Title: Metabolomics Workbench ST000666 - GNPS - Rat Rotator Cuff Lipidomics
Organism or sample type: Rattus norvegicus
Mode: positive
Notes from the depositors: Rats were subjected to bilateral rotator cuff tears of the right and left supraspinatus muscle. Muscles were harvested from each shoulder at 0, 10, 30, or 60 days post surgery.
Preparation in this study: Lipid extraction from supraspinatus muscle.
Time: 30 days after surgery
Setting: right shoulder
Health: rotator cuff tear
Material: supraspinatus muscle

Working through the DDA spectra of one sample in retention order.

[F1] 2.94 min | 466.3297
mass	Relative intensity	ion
155.0101	0.012
294.3162	0.326	C20H40N+
312.3261	0.154	C20H42NO+
324.3270	0.129	C21H42NO+
385.3808	0.058
392.2935	0.041	C20H43NO4P+
423.2863	0.011
448.3187	0.129	C23H47NO5P+
449.3799	0.013
466.3303	1.000	C23H49NO6P+ precursor
Assignment: Ion C23H49NO6P+, likely [M+H]+ of C23H48NO6P; structure open.

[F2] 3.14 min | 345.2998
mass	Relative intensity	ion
57.0721	0.065
71.0866	0.046	C5H11+
85.1016	0.034
95.0865	0.047	C7H11+
109.1012	0.023
195.0345	0.062
253.2531	0.215	C17H33O+
271.2632	0.055	C17H35O2+
327.2910	1.000	C20H39O3+
345.3030	0.123	C20H41O4+ precursor
Assignment: The ion is C20H41O4+. Class: Glycerolipids.

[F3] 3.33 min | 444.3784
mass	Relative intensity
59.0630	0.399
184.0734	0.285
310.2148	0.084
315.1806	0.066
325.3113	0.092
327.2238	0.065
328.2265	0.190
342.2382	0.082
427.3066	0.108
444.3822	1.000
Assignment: Unknown.

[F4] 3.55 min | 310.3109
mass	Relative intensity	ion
57.0725	0.019
69.0716	0.028
83.0862	0.028	C6H11+
97.1011	0.021	C7H13+
135.1164	0.023	C10H15+
149.1320	0.027	C11H17+
163.1478	0.017	C12H19+
275.2734	0.101	C20H35+
293.2836	0.149	C20H37O+
310.3112	1.000	C20H40NO+ precursor
Assignment: The ion is C20H40NO+.

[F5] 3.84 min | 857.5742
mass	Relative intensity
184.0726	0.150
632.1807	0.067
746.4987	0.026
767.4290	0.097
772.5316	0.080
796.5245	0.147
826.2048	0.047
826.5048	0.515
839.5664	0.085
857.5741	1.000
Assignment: No annotation.
